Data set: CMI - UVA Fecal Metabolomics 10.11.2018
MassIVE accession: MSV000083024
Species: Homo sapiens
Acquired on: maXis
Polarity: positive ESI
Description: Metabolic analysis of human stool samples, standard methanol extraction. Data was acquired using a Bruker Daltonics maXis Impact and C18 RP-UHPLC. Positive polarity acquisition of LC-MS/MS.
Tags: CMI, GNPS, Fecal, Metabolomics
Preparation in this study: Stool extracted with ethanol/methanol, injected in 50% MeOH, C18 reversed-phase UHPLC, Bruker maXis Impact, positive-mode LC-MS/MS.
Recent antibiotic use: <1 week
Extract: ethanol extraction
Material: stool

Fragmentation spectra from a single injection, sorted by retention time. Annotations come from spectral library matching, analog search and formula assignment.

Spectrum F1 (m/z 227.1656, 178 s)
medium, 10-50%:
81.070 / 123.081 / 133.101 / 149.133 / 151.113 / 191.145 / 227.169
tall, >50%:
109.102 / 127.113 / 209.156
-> Composition C13H23O3+; not identified further. Possibly formed in the source. (p = 1.00).
Annotated peaks: 81.070: C6H9+; 109.102: C8H13+; 123.081: C8H11O+; 127.113: C8H15O+; 149.133: C11H17+; 151.113: C10H15O+

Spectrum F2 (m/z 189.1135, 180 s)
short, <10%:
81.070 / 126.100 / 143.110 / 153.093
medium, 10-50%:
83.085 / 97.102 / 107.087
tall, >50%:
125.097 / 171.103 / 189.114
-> Level 2: Azelaic acid | C9H16O4 | [M+H]+ | O=C(O)CCCCCCCC(=O)O Lipid shorthand: FA 9:1;O2. (Lipids and lipid-like molecules / Fatty Acyls).
Annotated peaks: 83.085: C6H11+; 97.102: C7H13+; 107.087: C8H11+; 125.097: C8H13O+; 153.093: C9H13O2+; 171.103: C9H15O3+; 189.114: C9H17O4+ precursor

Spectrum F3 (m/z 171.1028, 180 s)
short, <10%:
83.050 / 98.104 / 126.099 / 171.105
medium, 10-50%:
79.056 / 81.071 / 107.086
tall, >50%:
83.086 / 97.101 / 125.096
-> Composition C9H15O3+; not identified further. (p = 1.00).
Annotated peaks: 81.071: C6H9+; 83.050: C5H7O+; 83.086: C6H11+; 97.101: C7H13+; 107.086: C8H11+; 125.096: C8H13O+

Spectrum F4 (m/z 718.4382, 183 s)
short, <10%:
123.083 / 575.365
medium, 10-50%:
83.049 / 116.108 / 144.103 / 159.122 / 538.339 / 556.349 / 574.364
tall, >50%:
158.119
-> C36H64NO13+; most likely C36H63NO13 as [M+H]+. No structure assigned. Class: Organooxygen compounds. (p = 0.96).
Annotated peaks: 83.049: C5H7O+; 116.108: C6H14NO+; 144.103: C7H14NO2+; 158.119: C8H16NO2+; 538.339: C29H48NO8+; 556.349: C29H50NO9+; 574.364: C29H52NO10+

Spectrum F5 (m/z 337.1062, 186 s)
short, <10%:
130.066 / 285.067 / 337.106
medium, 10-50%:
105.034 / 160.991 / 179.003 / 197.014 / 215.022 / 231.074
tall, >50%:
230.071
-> Composition C18H18NaO5+; not identified further. Another ion of the same compound would help confirm this. (p = 0.93).
Annotated peaks: 105.034: C7H5O+; 230.071: C15H11NaO+•; 337.106: C18H18NaO5+ precursor

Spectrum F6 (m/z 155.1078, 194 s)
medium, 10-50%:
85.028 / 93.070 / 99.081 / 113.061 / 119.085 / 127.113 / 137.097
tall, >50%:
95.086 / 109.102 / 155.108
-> Composition C9H15O2+; not identified further. (p = 1.00).
Annotated peaks: 85.028: C4H5O2+; 93.070: C7H9+; 95.086: C7H11+; 99.081: C6H11O+; 109.102: C8H13+; 113.061: C6H9O2+; 119.085: C9H11+; 127.113: C8H15O+; 137.097: C9H13O+; 155.108: C9H15O2+ precursor

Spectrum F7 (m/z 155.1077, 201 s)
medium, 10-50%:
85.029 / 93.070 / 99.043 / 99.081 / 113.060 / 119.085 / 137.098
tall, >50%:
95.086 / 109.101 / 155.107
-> C9H15O2+; most likely C9H14O2 as [M+H]+. No structure assigned. (p = 0.90).
Candidates for C9H14O2 [M+H]+, with the chance of each: 5-pent-1-enyloxolan-2-one, CCCC=CC1CCC(=O)O1: 0.07; 5-(3-methylbut-1-enyl)oxolan-2-one, CC(C)C=CC1CCC(=O)O1: 0.04; not listed: 0.89
Annotated peaks: 85.029: C4H5O2+; 93.070: C7H9+; 95.086: C7H11+; 99.081: C6H11O+; 109.101: C8H13+; 113.060: C6H9O2+; 119.085: C9H11+; 137.098: C9H13O+; 155.107: C9H15O2+ precursor

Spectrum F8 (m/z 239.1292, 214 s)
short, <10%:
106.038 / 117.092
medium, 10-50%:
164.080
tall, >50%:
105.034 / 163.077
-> C13H19O4+; most likely C13H18O4 as [M+H]+. No structure assigned. Class: Benzene and substituted derivatives. (p = 1.00).
Candidates for C13H18O4 [M+H]+, with the chance of each: 1-(2-hydroxypropoxy)propan-2-yl benzoate, CC(O)COCC(C)OC(=O)c1ccccc1: 0.30; 3-(3-hydroxypropoxy)propyl benzoate, O=C(OCCCOCCCO)c1ccccc1: 0.12; 2-(2-hydroxypropoxy)propyl benzoate, CC(O)COC(C)COC(=O)c1ccccc1: 0.06; 1-(1-hydroxypropan-2-yloxy)propan-2-yl benzoate, CC(CO)OCC(C)OC(=O)c1ccccc1: 0.06; 2-(1-hydroxypropan-2-yloxy)propyl benzoate, CC(CO)OC(C)COC(=O)c1ccccc1: 0.03; not listed: 0.43
Annotated peaks: 105.034: C7H5O+; 117.092: C6H13O2+; 163.077: C10H11O2+

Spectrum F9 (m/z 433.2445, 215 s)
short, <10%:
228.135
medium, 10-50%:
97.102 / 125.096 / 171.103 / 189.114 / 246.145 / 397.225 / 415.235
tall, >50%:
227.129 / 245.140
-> Ion formula probably C21H37O9+.
Annotated peaks: 97.102: C7H13+; 125.096: C8H13O+; 171.103: C9H15O3+; 189.114: C9H17O4+; 227.129: C12H19O4+; 245.140: C12H21O5+; 397.225: C21H33O7+; 415.235: C21H35O8+

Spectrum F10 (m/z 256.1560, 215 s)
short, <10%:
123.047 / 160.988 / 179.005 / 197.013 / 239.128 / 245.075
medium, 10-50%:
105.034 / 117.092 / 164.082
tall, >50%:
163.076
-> C13H22NO4+; most likely C13H18O4 as [M+NH4]+. No structure assigned. Class: Benzene and substituted derivatives. (p = 0.98).
Candidates for C13H18O4 [M+NH4]+, with the chance of each: 1-(2-hydroxypropoxy)propan-2-yl benzoate, CC(O)COCC(C)OC(=O)c1ccccc1: 0.28; 1-(1-hydroxypropan-2-yloxy)propan-2-yl benzoate, CC(CO)OCC(C)OC(=O)c1ccccc1: 0.09; 2-(2-hydroxypropoxy)propyl benzoate, CC(O)COC(C)COC(=O)c1ccccc1: 0.07; 2-(1-hydroxypropan-2-yloxy)propyl benzoate, CC(CO)OC(C)COC(=O)c1ccccc1: 0.03; not listed: 0.53
Annotated peaks: 105.034: C7H5O+; 117.092: C6H13O2+; 163.076: C10H11O2+; 239.128: C13H19O4+

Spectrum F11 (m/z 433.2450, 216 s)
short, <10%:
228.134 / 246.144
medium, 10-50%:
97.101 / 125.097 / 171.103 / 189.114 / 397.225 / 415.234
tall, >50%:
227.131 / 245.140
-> Ion formula probably C21H37O9+.
Annotated peaks: 97.101: C7H13+; 125.097: C8H13O+; 171.103: C9H15O3+; 245.140: C12H21O5+; 397.225: C21H33O7+; 415.234: C21H35O8+

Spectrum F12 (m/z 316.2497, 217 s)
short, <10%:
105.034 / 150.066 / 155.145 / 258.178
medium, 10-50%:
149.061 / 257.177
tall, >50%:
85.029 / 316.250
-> [M+H]+ of CAR 10:0, C17H33NO4 (rule-based lipid annotation).
Annotated peaks: 85.029: C4H5O2+; 105.034: C7H5O+; 149.061: C9H9O2+; 257.177: C14H25O4+; 316.250: C17H34NO4+ precursor

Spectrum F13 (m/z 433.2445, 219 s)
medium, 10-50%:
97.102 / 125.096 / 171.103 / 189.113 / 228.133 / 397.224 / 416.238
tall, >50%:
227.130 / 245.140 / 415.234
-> Ion formula probably C21H37O9+.
Annotated peaks: 97.102: C7H13+; 125.096: C8H13O+; 171.103: C9H15O3+; 189.113: C9H17O4+; 227.130: C12H19O4+; 245.140: C12H21O5+; 397.224: C21H33O7+; 415.234: C21H35O8+

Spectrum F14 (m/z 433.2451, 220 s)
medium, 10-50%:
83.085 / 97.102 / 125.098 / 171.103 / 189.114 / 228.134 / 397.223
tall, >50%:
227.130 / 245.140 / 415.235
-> Ion formula probably C21H37O9+.
Annotated peaks: 83.085: C6H11+; 97.102: C7H13+; 125.098: C8H13O+; 171.103: C9H15O3+; 189.114: C9H17O4+; 227.130: C12H19O4+; 245.140: C12H21O5+; 397.223: C21H33O7+; 415.235: C21H35O8+

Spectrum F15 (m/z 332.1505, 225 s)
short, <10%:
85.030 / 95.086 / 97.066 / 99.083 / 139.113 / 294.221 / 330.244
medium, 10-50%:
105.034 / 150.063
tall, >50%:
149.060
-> Composition C18H22NO5+; not identified further. (p = 0.93).
Annotated peaks: 95.086: C7H11+; 97.066: C6H9O+; 105.034: C7H5O+; 139.113: C9H15O+; 149.060: C9H9O2+

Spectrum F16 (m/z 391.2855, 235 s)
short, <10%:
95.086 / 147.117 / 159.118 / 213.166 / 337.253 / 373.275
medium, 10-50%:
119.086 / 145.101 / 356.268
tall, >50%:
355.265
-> Composition C24H39O4+; not identified further. Class: Steroids and steroid derivatives. (p = 1.00).
Annotated peaks: 95.086: C7H11+; 119.086: C9H11+; 147.117: C11H15+; 159.118: C12H15+; 337.253: C24H33O+; 355.265: C24H35O2+; 373.275: C24H37O3+

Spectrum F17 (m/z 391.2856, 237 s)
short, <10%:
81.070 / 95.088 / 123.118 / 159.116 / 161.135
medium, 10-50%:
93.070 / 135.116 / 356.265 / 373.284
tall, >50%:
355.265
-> Composition C24H39O4+; not identified further. Class: Steroids and steroid derivatives. (p = 1.00).
Candidates for C24H38O4 [M+H]+, with the chance of each: 3a,7k-chenodeoxy-cholic-acid, CC(CCC(=O)O)C1CCC2C3C(=O)CC4CC(O)CCC4(C)C3CCC12C: 0.07; 12alpha-hydroxy-3-oxo-5beta-cholan-24-oate, CC(CCC(=O)O)C1CCC2C3CCC4CC(=O)CCC4(C)C3CC(O)C12C: 0.04; not listed: 0.89
Annotated peaks: 81.070: C6H9+; 93.070: C7H9+; 123.118: C9H15+; 355.265: C24H35O2+

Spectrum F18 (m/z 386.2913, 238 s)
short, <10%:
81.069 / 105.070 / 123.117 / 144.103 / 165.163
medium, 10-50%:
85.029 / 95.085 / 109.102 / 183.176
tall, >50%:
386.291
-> Level 3: CAR 14:1;O | C21H39NO5 | [M+H]+.
Annotated peaks: 85.029: C4H5O2+; 95.085: C7H11+; 105.070: C8H9+; 109.102: C8H13+; 123.117: C9H15+; 144.103: C7H14NO2+; 183.176: C12H23O+; 386.291: C21H40NO5+ precursor

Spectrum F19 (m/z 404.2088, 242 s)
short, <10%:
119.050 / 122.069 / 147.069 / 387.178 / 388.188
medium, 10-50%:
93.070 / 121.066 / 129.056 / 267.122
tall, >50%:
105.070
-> C22H30NO6+; most likely C22H26O6 as [M+NH4]+. No structure assigned. (p = 0.92).
Candidates for C22H26O6 [M+NH4]+, with the chance of each: Cc1ccc(C2OC3COC(c4ccc(C)cc4)OC3C(C(O)CO)O2)cc1: 0.47; Cc1ccc(C2OCC(C(O)C(O)C3COC(c4ccc(C)cc4)O3)O2)cc1: 0.09; Cc1ccccc1C1OC2COC(c3ccccc3C)OC2C(C(O)CO)O1: 0.04; Cc1ccc(C2OCC(C3OC(c4ccc(C)cc4)OC3C(O)CO)O2)cc1: 0.03; not listed: 0.37
Annotated peaks: 93.070: C7H9+; 105.070: C8H9+; 119.050: C8H7O+; 121.066: C8H9O+; 129.056: C6H9O3+

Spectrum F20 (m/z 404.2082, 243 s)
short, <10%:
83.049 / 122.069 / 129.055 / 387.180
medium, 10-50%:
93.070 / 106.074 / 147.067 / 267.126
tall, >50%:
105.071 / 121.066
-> C22H30NO6+; most likely C22H26O6 as [M+NH4]+. No structure assigned. (p = 0.94).
Candidates for C22H26O6 [M+NH4]+, with the chance of each: Cc1ccc(C2OC3COC(c4ccc(C)cc4)OC3C(C(O)CO)O2)cc1: 0.47; Cc1ccc(C2OCC(C(O)C(O)C3COC(c4ccc(C)cc4)O3)O2)cc1: 0.09; Cc1ccccc1C1OC2COC(c3ccccc3C)OC2C(C(O)CO)O1: 0.04; Cc1ccc(C2OCC(C3OC(c4ccc(C)cc4)OC3C(O)CO)O2)cc1: 0.03; not listed: 0.37
Annotated peaks: 83.049: C5H7O+; 93.070: C7H9+; 105.071: C8H9+; 121.066: C8H9O+; 129.055: C6H9O3+; 147.067: C6H11O4+; 267.126: C17H17NO2+•
